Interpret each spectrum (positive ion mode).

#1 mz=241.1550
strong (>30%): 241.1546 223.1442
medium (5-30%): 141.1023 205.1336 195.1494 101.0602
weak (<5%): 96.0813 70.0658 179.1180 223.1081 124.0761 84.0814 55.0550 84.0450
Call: Composition C12H21N2O3+; not identified further. tR 0.4 min.
Peak assignments: m/z 241.1546 C12H21N2O3+ precursor | m/z 223.1442 C12H19N2O2+ (loss of H2O) | m/z 205.1336 C12H17N2O+ (loss of 2 H2O) | m/z 195.1494 C11H19N2O+ (loss of CH2O2) | m/z 179.1180 C10H15N2O+ (loss of C2H6O2) | m/z 141.1023 C7H13N2O+ | m/z 124.0761 C7H10NO+ | m/z 101.0602 C5H9O2+ | m/z 96.0813 C6H10N+ | m/z 84.0814 C5H10N+ | m/z 84.0450 C4H6NO+ | m/z 70.0658 C4H8N+ | m/z 55.0550 C4H7+
Chance of each structure for C12H20N2O3 [M+H]+: 17% O=C(O)CCCCN1CCCC2C(=O)NCC21 | 83% none of these

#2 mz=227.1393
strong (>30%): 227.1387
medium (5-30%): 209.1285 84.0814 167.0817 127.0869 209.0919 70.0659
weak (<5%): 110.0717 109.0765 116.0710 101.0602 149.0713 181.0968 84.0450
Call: Ion C11H19N2O3+, likely [M+H]+ of C11H18N2O3; structure open. tR 0.4 min.
Peak assignments: m/z 227.1387 C11H19N2O3+ precursor | m/z 209.1285 C11H17N2O2+ (loss of H2O) | m/z 181.0968 C9H13N2O2+ (loss of C2H6O) | m/z 167.0817 C8H11N2O2+ (loss of C3H8O) | m/z 149.0713 C8H9N2O+ (loss of C3H10O2) | m/z 127.0869 C6H11N2O+ | m/z 116.0710 C5H10NO2+ | m/z 109.0765 C6H9N2+ | m/z 101.0602 C5H9O2+ | m/z 84.0814 C5H10N+ | m/z 84.0450 C4H6NO+ | m/z 70.0659 C4H8N+

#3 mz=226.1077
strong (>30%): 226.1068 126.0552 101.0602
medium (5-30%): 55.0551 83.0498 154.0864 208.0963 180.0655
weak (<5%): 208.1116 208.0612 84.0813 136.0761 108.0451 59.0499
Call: Ion C11H16NO4+, likely [M+H]+ of C11H15NO4; structure open. tR 0.6 min.
Peak assignments: m/z 226.1068 C11H16NO4+ precursor | m/z 180.0655 C9H10NO3+ (loss of C2H6O) | m/z 154.0864 C8H12NO2+ (loss of C3H4O2) | m/z 136.0761 C8H10NO+ (loss of C3H6O3) | m/z 126.0552 C6H8NO2+ | m/z 108.0451 C6H6NO+ | m/z 101.0602 C5H9O2+ | m/z 84.0813 C5H10N+ | m/z 83.0498 C5H7O+ | m/z 59.0499 C3H7O+ | m/z 55.0551 C4H7+
Chance of each structure for C11H15NO4 [M+H]+: 4% 5-(3-hydroxy-2-methyl-4-oxo-1-pyridinyl)pentanoic acid, Cc1c(O)c(=O)ccn1CCCCC(=O)O | 4% Cc1cc(O)cc(=O)n1CCCCC(=O)O (in silico) | 3% 4-(3,4-dimethyl-2,5-dioxopyrrol-1-yl)pentanoic acid, CC1=C(C)C(=O)N(C(C)CCC(=O)O)C1=O | 89% none of these

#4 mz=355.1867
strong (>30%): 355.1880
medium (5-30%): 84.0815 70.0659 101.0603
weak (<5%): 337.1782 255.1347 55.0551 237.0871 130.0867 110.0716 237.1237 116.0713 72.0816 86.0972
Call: Ion C17H27N2O6+; neutral C17H26N2O6, RDBE 6; structure open. tR 0.5 min.
Peak assignments: m/z 355.1880 C17H27N2O6+ precursor | m/z 337.1782 C17H25N2O5+ (loss of H2O) | m/z 255.1347 C12H19N2O4+ | m/z 237.1237 C12H17N2O3+ | m/z 237.0871 C11H13N2O4+ | m/z 130.0867 C6H12NO2+ | m/z 116.0713 C5H10NO2+ | m/z 101.0603 C5H9O2+ | m/z 86.0972 C5H12N+ | m/z 84.0815 C5H10N+ | m/z 72.0816 C4H10N+ | m/z 70.0659 C4H8N+ | m/z 55.0551 C4H7+

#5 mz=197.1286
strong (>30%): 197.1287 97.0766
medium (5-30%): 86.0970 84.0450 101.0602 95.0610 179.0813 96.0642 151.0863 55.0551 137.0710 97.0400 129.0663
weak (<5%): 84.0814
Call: Composition C10H17N2O2+; not identified further. Likely class: Carboxylic acids and derivatives. May be an in-source fragment. tR 0.6 min.
Peak assignments: m/z 197.1287 C10H17N2O2+ precursor | m/z 151.0863 C8H11N2O+ (loss of C2H6O) | m/z 137.0710 C7H9N2O+ (loss of C3H8O) | m/z 129.0663 C5H9N2O2+ (loss of C5H8) | m/z 101.0602 C5H9O2+ (loss of C5H8N2) | m/z 97.0766 C5H9N2+ | m/z 97.0400 C4H5N2O+ | m/z 95.0610 C5H7N2+ | m/z 86.0970 C5H12N+ | m/z 84.0814 C5H10N+ | m/z 84.0450 C4H6NO+ | m/z 55.0551 C4H7+

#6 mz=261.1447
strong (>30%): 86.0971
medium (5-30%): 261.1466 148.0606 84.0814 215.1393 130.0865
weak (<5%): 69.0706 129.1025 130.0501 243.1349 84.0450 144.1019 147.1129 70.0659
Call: [M+H]+ of C11H20N2O5. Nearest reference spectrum Leu-Glu, CC(C)CC(N)C(=O)NC(CCC(=O)O)C(=O)O; the fit is partial, so an isomer is as likely. Compound class: Organic acids and derivatives / Carboxylic acids and derivatives. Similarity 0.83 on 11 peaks. tR 0.4 min.
Peak assignments: m/z 261.1466 C11H21N2O5+ precursor | m/z 243.1349 C11H19N2O4+ (loss of H2O) | m/z 215.1393 C10H19N2O3+ (loss of CH2O2) | m/z 148.0606 C5H10NO4+ | m/z 147.1129 C6H15N2O2+ | m/z 130.0865 C6H12NO2+ | m/z 130.0501 C5H8NO3+ | m/z 129.1025 C6H13N2O+ | m/z 86.0971 C5H12N+ | m/z 84.0814 C5H10N+ | m/z 84.0450 C4H6NO+ | m/z 70.0659 C4H8N+ | m/z 69.0706 C5H9+

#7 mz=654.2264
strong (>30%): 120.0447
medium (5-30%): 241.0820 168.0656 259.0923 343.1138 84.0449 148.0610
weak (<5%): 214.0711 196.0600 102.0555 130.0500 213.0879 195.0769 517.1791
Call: Ion C27H36N5O14+, likely [M+H]+ of C27H35N5O14; structure open. Likely class: Carboxylic acids and derivatives. tR 0.5 min.
Peak assignments: m/z 241.0820 C10H13N2O5+ | m/z 214.0711 C9H12NO5+ | m/z 213.0879 C9H13N2O4+ | m/z 195.0769 C9H11N2O3+ | m/z 168.0656 C8H10NO3+ | m/z 148.0610 C5H10NO4+ | m/z 130.0500 C5H8NO3+ | m/z 120.0447 C7H6NO+ | m/z 102.0555 C4H8NO2+ | m/z 84.0449 C4H6NO+
Chance of each structure for C27H35N5O14 [M+H]+: 22% Nc1ccc(C(=O)NC(CCC(=O)NC(CCC(=O)NC(CCC(=O)NC(CCC(=O)O)C(=O)O)C(=O)O)C(=O)O)C(=O)O)cc1 (in silico) | 78% none of these

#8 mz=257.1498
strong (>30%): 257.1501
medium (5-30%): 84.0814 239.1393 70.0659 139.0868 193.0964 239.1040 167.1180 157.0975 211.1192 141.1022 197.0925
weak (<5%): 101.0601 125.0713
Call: Best ion formula, uncertain: C12H21N2O4+. Likely class: Carboxylic acids and derivatives. tR 0.4 min.
Peak assignments: m/z 257.1501 C12H21N2O4+ precursor | m/z 239.1393 C12H19N2O3+ (loss of H2O) | m/z 197.0925 C9H13N2O3+ (loss of C3H8O) | m/z 167.1180 C9H15N2O+ (loss of C3H6O3) | m/z 157.0975 C7H13N2O2+ | m/z 141.1022 C7H13N2O+ | m/z 139.0868 C7H11N2O+ | m/z 125.0713 C6H9N2O+ | m/z 101.0601 C5H9O2+ | m/z 84.0814 C5H10N+ | m/z 70.0659 C4H8N+

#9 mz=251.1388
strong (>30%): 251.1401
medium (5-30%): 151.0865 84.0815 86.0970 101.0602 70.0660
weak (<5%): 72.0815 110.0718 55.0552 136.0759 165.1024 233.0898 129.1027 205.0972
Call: Composition C13H19N2O3+; not identified further. tR 0.5 min.
Peak assignments: m/z 251.1401 C13H19N2O3+ precursor | m/z 205.0972 C11H13N2O2+ (loss of C2H6O) | m/z 165.1024 C9H13N2O+ (loss of C4H6O2) | m/z 151.0865 C8H11N2O+ | m/z 136.0759 C8H10NO+ | m/z 129.1027 C6H13N2O+ | m/z 101.0602 C5H9O2+ | m/z 86.0970 C5H12N+ | m/z 84.0815 C5H10N+ | m/z 72.0815 C4H10N+ | m/z 70.0660 C4H8N+ | m/z 55.0552 C4H7+

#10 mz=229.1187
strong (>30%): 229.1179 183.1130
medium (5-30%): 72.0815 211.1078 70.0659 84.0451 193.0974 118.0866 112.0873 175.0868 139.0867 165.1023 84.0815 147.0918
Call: Composition C10H17N2O4+; not identified further. Likely class: Carboxylic acids and derivatives. tR 0.4 min.
Peak assignments: m/z 229.1179 C10H17N2O4+ precursor | m/z 211.1078 C10H15N2O3+ (loss of H2O) | m/z 193.0974 C10H13N2O2+ (loss of 2 H2O) | m/z 183.1130 C9H15N2O2+ (loss of CH2O2) | m/z 175.0868 C10H11N2O+ (loss of 3 H2O) | m/z 165.1023 C9H13N2O+ (loss of CH2O2 + H2O) | m/z 147.0918 C9H11N2+ (loss of CH6O4) | m/z 139.0867 C7H11N2O+ (loss of C3H6O3) | m/z 118.0866 C5H12NO2+ | m/z 84.0815 C5H10N+ | m/z 84.0451 C4H6NO+ | m/z 72.0815 C4H10N+ | m/z 70.0659 C4H8N+

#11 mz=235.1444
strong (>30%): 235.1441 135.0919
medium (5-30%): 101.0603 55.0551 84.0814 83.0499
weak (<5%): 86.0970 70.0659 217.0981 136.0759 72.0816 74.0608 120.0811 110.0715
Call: Composition C13H19N2O2+; not identified further. tR 0.5 min.
Peak assignments: m/z 235.1441 C13H19N2O2+ precursor | m/z 136.0759 C8H10NO+ (loss of C5H9NO) | m/z 135.0919 C8H11N2+ | m/z 120.0811 C8H10N+ | m/z 101.0603 C5H9O2+ | m/z 86.0970 C5H12N+ | m/z 84.0814 C5H10N+ | m/z 83.0499 C5H7O+ | m/z 74.0608 C3H8NO+ | m/z 72.0816 C4H10N+ | m/z 70.0659 C4H8N+ | m/z 55.0551 C4H7+

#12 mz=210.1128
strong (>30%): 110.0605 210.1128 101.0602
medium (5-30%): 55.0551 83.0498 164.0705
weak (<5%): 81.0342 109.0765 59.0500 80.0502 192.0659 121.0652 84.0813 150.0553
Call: Composition C11H16NO3+; not identified further. tR 0.4 min.
Peak assignments: m/z 210.1128 C11H16NO3+ precursor | m/z 164.0705 C9H10NO2+ (loss of C2H6O) | m/z 110.0605 C6H8NO+ | m/z 101.0602 C5H9O2+ | m/z 83.0498 C5H7O+ | m/z 81.0342 C5H5O+ | m/z 55.0551 C4H7+
Chance of each structure for C11H15NO3 [M+H]+: 6% 5-(4-methyl-2-oxo-1-pyridinyl)pentanoic acid, Cc1ccn(CCCCC(=O)O)c(=O)c1 | 4% 5-(3-methyl-2-oxo-1-pyridinyl)pentanoic acid, Cc1cccn(CCCCC(=O)O)c1=O | 90% none of these

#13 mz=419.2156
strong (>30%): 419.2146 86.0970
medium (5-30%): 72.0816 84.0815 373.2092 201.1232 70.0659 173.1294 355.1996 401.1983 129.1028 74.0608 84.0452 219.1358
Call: Ion C17H31N4O8+, likely [M+H]+ of C17H30N4O8; structure open. tR 0.6 min.
Peak assignments: m/z 419.2146 C17H31N4O8+ precursor | m/z 373.2092 C16H29N4O6+ (loss of CH2O2) | m/z 355.1996 C16H27N4O5+ (loss of CH2O2 + H2O) | m/z 201.1232 C9H17N2O3+ | m/z 173.1294 C8H17N2O2+ | m/z 129.1028 C6H13N2O+ | m/z 86.0970 C5H12N+ | m/z 84.0815 C5H10N+ | m/z 84.0452 C4H6NO+ | m/z 74.0608 C3H8NO+ | m/z 72.0816 C4H10N+ | m/z 70.0659 C4H8N+

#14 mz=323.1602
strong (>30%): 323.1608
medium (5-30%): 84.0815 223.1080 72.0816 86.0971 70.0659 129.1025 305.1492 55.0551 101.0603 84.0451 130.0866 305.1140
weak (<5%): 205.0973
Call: Composition C16H23N2O5+; not identified further. Another ion of the same compound would help confirm this. tR 0.5 min.
Peak assignments: m/z 323.1608 C16H23N2O5+ precursor | m/z 223.1080 C11H15N2O3+ | m/z 205.0973 C11H13N2O2+ | m/z 130.0866 C6H12NO2+ | m/z 129.1025 C6H13N2O+ | m/z 101.0603 C5H9O2+ | m/z 86.0971 C5H12N+ | m/z 84.0815 C5H10N+ | m/z 84.0451 C4H6NO+ | m/z 72.0816 C4H10N+ | m/z 70.0659 C4H8N+ | m/z 55.0551 C4H7+

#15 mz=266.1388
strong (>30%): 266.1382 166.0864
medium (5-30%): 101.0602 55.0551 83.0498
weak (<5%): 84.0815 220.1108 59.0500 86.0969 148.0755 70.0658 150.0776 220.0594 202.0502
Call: Composition C14H20NO4+; not identified further. tR 0.6 min.
Peak assignments: m/z 266.1382 C14H20NO4+ precursor | m/z 166.0864 C9H12NO2+ | m/z 101.0602 C5H9O2+ | m/z 84.0815 C5H10N+ | m/z 83.0498 C5H7O+ | m/z 55.0551 C4H7+

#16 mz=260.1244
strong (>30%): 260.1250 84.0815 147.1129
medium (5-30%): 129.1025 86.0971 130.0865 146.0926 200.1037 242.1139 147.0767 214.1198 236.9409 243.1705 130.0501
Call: Ion C10H18N3O5+, likely [M+H]+ of C10H17N3O5; structure open. Likely class: Carboxylic acids and derivatives. tR 0.4 min.
Peak assignments: m/z 260.1250 C10H18N3O5+ precursor | m/z 242.1139 C10H16N3O4+ (loss of H2O) | m/z 214.1198 C9H16N3O3+ (loss of CH2O2) | m/z 200.1037 C8H14N3O3+ (loss of C2H4O2) | m/z 147.1129 C6H15N2O2+ | m/z 147.0767 C5H11N2O3+ | m/z 146.0926 C5H12N3O2+ | m/z 130.0865 C6H12NO2+ | m/z 130.0501 C5H8NO3+ | m/z 129.1025 C6H13N2O+ | m/z 86.0971 C5H12N+ | m/z 84.0815 C5H10N+

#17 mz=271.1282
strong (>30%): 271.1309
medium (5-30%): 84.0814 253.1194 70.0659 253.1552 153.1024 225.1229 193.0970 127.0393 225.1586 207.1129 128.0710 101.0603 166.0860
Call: Composition C12H19N2O5+; not identified further. Another ion of the same compound would help confirm this. tR 0.4 min.
Peak assignments: m/z 271.1309 C12H19N2O5+ precursor | m/z 253.1194 C12H17N2O4+ (loss of H2O) | m/z 207.1129 C11H15N2O2+ (loss of CH2O2 + H2O) | m/z 193.0970 C10H13N2O2+ (loss of C2H6O3) | m/z 166.0860 C9H12NO2+ | m/z 153.1024 C8H13N2O+ | m/z 128.0710 C6H10NO2+ | m/z 127.0393 C6H7O3+ | m/z 101.0603 C5H9O2+ | m/z 84.0814 C5H10N+ | m/z 70.0659 C4H8N+

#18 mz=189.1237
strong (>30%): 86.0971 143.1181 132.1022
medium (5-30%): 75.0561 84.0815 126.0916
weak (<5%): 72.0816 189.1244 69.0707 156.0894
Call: Ion C8H17N2O3+, likely [M+H]+ of C8H16N2O3; structure open. Likely class: Carboxylic acids and derivatives. tR 0.5 min.
Peak assignments: m/z 189.1244 C8H17N2O3+ precursor | m/z 143.1181 C7H15N2O+ (loss of CH2O2) | m/z 132.1022 C6H14NO2+ (loss of C2H3NO) | m/z 126.0916 C7H12NO+ (loss of CH5NO2) | m/z 86.0971 C5H12N+ | m/z 84.0815 C5H10N+ | m/z 75.0561 C2H7N2O+ | m/z 72.0816 C4H10N+
Chance of each structure for C8H16N2O3 [M+H]+: 15% Gly-Ile, CCC(C)C(NC(=O)CN)C(=O)O | 12% Gly-Leu, CC(C)CC(NC(=O)CN)C(=O)O | 73% none of these

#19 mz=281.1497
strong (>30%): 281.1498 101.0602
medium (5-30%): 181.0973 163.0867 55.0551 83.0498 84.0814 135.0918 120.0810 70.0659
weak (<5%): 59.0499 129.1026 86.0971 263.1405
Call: Best ion formula, uncertain: C14H21N2O4+. Another ion of the same compound would help confirm this. tR 0.4 min.
Peak assignments: m/z 281.1498 C14H21N2O4+ precursor | m/z 263.1405 C14H19N2O3+ (loss of H2O) | m/z 181.0973 C9H13N2O2+ | m/z 163.0867 C9H11N2O+ | m/z 135.0918 C8H11N2+ | m/z 129.1026 C6H13N2O+ | m/z 120.0810 C8H10N+ | m/z 101.0602 C5H9O2+ | m/z 86.0971 C5H12N+ | m/z 84.0814 C5H10N+ | m/z 83.0498 C5H7O+ | m/z 70.0659 C4H8N+ | m/z 59.0499 C3H7O+ | m/z 55.0551 C4H7+

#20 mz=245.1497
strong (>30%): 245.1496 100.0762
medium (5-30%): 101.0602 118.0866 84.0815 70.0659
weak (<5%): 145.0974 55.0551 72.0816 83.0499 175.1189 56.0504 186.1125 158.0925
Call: Composition C11H21N2O4+; not identified further. Likely class: Carboxylic acids and derivatives. tR 0.4 min.
Peak assignments: m/z 245.1496 C11H21N2O4+ precursor | m/z 186.1125 C9H16NO3+ (loss of C2H5NO) | m/z 145.0974 C6H13N2O2+ | m/z 118.0866 C5H12NO2+ | m/z 101.0602 C5H9O2+ | m/z 100.0762 C5H10NO+ | m/z 84.0815 C5H10N+ | m/z 83.0499 C5H7O+ | m/z 72.0816 C4H10N+ | m/z 70.0659 C4H8N+ | m/z 56.0504 C3H6N+ | m/z 55.0551 C4H7+

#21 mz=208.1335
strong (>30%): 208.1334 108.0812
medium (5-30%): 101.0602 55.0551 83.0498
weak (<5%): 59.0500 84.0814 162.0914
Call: Composition C12H18NO2+; not identified further. tR 0.6 min.
Peak assignments: m/z 208.1334 C12H18NO2+ precursor | m/z 108.0812 C7H10N+ | m/z 101.0602 C5H9O2+ | m/z 83.0498 C5H7O+ | m/z 55.0551 C4H7+

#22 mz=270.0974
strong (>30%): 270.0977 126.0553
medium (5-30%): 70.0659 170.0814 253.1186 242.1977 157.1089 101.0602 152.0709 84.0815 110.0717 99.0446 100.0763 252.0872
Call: Composition C12H16NO6+; not identified further. tR 0.4 min.
Peak assignments: m/z 270.0977 C12H16NO6+ precursor | m/z 252.0872 C12H14NO5+ (loss of H2O) | m/z 170.0814 C8H12NO3+ | m/z 152.0709 C8H10NO2+ | m/z 126.0553 C6H8NO2+ | m/z 101.0602 C5H9O2+ | m/z 100.0763 C5H10NO+ | m/z 99.0446 C5H7O2+ | m/z 84.0815 C5H10N+ | m/z 70.0659 C4H8N+

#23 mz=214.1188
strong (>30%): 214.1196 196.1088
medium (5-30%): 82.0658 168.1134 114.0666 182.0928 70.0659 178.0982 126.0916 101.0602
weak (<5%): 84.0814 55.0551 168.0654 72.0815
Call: Ion C9H16N3O3+, likely [M+H]+ of C9H15N3O3; structure open. tR 0.4 min.
Peak assignments: m/z 214.1196 C9H16N3O3+ precursor | m/z 196.1088 C9H14N3O2+ (loss of H2O) | m/z 182.0928 C8H12N3O2+ (loss of CH4O) | m/z 178.0982 C9H12N3O+ (loss of 2 H2O) | m/z 168.1134 C8H14N3O+ (loss of CH2O2) | m/z 168.0654 C8H10NO3+ (loss of CH6N2) | m/z 126.0916 C7H12NO+ (loss of C2H4N2O2) | m/z 114.0666 C4H8N3O+ | m/z 101.0602 C5H9O2+ | m/z 84.0814 C5H10N+ | m/z 82.0658 C5H8N+ | m/z 72.0815 C4H10N+ | m/z 70.0659 C4H8N+ | m/z 55.0551 C4H7+

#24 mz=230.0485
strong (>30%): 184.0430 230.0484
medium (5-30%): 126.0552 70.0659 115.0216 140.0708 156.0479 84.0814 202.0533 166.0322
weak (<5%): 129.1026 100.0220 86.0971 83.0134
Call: Ion C9H12NO4S+, likely [M+H]+ of C9H11NO4S; structure open. Likely class: Carboxylic acids and derivatives. tR 0.6 min.
Peak assignments: m/z 230.0484 C9H12NO4S+ precursor | m/z 202.0533 C8H12NO3S+ (loss of CO) | m/z 184.0430 C8H10NO2S+ (loss of CH2O2) | m/z 166.0322 C8H8NOS+ (loss of CH2O2 + H2O) | m/z 156.0479 C7H10NOS+ (loss of C2H2O3) | m/z 140.0708 C7H10NO2+ (loss of C2H2O2S) | m/z 126.0552 C6H8NO2+ | m/z 115.0216 C5H7OS+ | m/z 100.0220 C4H6NS+ | m/z 84.0814 C5H10N+ | m/z 83.0134 C4H3O2+ | m/z 70.0659 C4H8N+
Chance of each structure for C9H11NO4S [M+H]+: 7% CC1=C(C)C(=O)N(C(CS)C(=O)O)C1=O (in silico) | 5% CC1=C(O)C(=O)C2(C)SCC(C(=O)O)N12 | 88% none of these

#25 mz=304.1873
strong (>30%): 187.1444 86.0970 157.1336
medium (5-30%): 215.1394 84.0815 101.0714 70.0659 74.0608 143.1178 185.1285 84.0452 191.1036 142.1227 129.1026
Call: Ion C13H26N3O5+, likely [M+H]+ of C13H25N3O5; structure open. Likely class: Polypeptides. tR 0.5 min.
Peak assignments: m/z 215.1394 C10H19N2O3+ (loss of C3H7NO2) | m/z 191.1036 C7H15N2O4+ | m/z 187.1444 C9H19N2O2+ | m/z 185.1285 C9H17N2O2+ | m/z 157.1336 C8H17N2O+ | m/z 143.1178 C7H15N2O+ | m/z 142.1227 C8H16NO+ | m/z 129.1026 C6H13N2O+ | m/z 101.0714 C4H9N2O+ | m/z 86.0970 C5H12N+ | m/z 84.0815 C5H10N+ | m/z 84.0452 C4H6NO+ | m/z 74.0608 C3H8NO+ | m/z 70.0659 C4H8N+
Chance of each structure for C13H25N3O5 [M+H]+: 24% Ile-Ala-Thr, CCC(C)C(N)C(=O)NC(C)C(=O)NC(C(=O)O)C(C)O | 6% Leu-Ala-Thr, CC(C)CC(N)C(=O)NC(C)C(=O)NC(C(=O)O)C(C)O | 70% none of these

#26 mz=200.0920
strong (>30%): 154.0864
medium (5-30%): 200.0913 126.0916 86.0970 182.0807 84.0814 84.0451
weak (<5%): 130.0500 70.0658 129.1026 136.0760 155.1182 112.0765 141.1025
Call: Composition C9H14NO4+; not identified further. Likely class: Carboxylic acids and derivatives. tR 0.6 min.
Peak assignments: m/z 200.0913 C9H14NO4+ precursor | m/z 154.0864 C8H12NO2+ (loss of CH2O2) | m/z 126.0916 C7H12NO+ (loss of C2H2O3) | m/z 86.0970 C5H12N+ | m/z 84.0814 C5H10N+ | m/z 84.0451 C4H6NO+

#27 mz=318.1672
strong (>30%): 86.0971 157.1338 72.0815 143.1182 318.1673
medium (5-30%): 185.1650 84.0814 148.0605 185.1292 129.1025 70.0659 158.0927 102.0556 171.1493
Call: Ion C13H24N3O6+, likely [M+H]+ of C13H23N3O6; structure open. tR 0.5 min.
Peak assignments: m/z 318.1673 C13H24N3O6+ precursor | m/z 185.1650 C10H21N2O+ | m/z 185.1292 C9H17N2O2+ | m/z 171.1493 C9H19N2O+ | m/z 158.0927 C6H12N3O2+ | m/z 157.1338 C8H17N2O+ | m/z 148.0605 C5H10NO4+ | m/z 143.1182 C7H15N2O+ | m/z 129.1025 C6H13N2O+ | m/z 102.0556 C4H8NO2+ | m/z 86.0971 C5H12N+ | m/z 84.0814 C5H10N+ | m/z 72.0815 C4H10N+ | m/z 70.0659 C4H8N+

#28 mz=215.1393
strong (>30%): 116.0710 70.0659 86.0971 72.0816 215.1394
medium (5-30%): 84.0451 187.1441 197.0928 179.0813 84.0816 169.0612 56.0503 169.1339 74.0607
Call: Composition C10H19N2O3+; not identified further. Likely class: Carboxylic acids and derivatives. May be an in-source fragment. tR 0.6 min.
Peak assignments: m/z 215.1394 C10H19N2O3+ precursor | m/z 187.1441 C9H19N2O2+ (loss of CO) | m/z 169.1339 C9H17N2O+ (loss of CH2O2) | m/z 116.0710 C5H10NO2+ (loss of C5H9NO) | m/z 86.0971 C5H12N+ | m/z 84.0816 C5H10N+ | m/z 84.0451 C4H6NO+ | m/z 74.0607 C3H8NO+ | m/z 72.0816 C4H10N+ | m/z 70.0659 C4H8N+ | m/z 56.0503 C3H6N+

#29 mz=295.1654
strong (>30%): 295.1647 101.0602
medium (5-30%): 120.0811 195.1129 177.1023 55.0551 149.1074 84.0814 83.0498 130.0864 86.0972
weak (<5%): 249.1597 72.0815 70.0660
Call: Best ion formula, uncertain: C15H23N2O4+. tR 0.6 min.
Peak assignments: m/z 295.1647 C15H23N2O4+ precursor | m/z 249.1597 C14H21N2O2+ (loss of CH2O2) | m/z 195.1129 C10H15N2O2+ | m/z 177.1023 C10H13N2O+ | m/z 149.1074 C9H13N2+ | m/z 130.0864 C6H12NO2+ | m/z 120.0811 C8H10N+ | m/z 101.0602 C5H9O2+ | m/z 86.0972 C5H12N+ | m/z 84.0814 C5H10N+ | m/z 83.0498 C5H7O+ | m/z 72.0815 C4H10N+ | m/z 70.0660 C4H8N+ | m/z 55.0551 C4H7+

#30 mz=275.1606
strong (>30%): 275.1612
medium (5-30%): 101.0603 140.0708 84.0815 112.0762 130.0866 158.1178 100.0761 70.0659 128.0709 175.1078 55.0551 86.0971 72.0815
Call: Ion C12H23N2O5+, likely [M+H]+ of C12H22N2O5; structure open. Likely class: Carboxylic acids and derivatives. tR 0.5 min.
Peak assignments: m/z 275.1612 C12H23N2O5+ precursor | m/z 175.1078 C7H15N2O3+ | m/z 158.1178 C8H16NO2+ | m/z 140.0708 C7H10NO2+ | m/z 130.0866 C6H12NO2+ | m/z 128.0709 C6H10NO2+ | m/z 112.0762 C6H10NO+ | m/z 101.0603 C5H9O2+ | m/z 100.0761 C5H10NO+ | m/z 86.0971 C5H12N+ | m/z 84.0815 C5H10N+ | m/z 72.0815 C4H10N+ | m/z 70.0659 C4H8N+ | m/z 55.0551 C4H7+
Chance of each structure for C12H22N2O5 [M+H]+: 19% CC(C)C(NCC(=O)NC(C(=O)O)C(C)C)C(=O)O | 81% none of these

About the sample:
Source: Homo sapiens
Mass spectrometer: Q Exactive
Sample: time: visit T1; treatment: anti-inflammatory diet; clinical group: rheumatoid arthritis; extract: methanol-water (1:1); material: feces; method: C18 reverse phase, ESI positive, Q Exactive
Project: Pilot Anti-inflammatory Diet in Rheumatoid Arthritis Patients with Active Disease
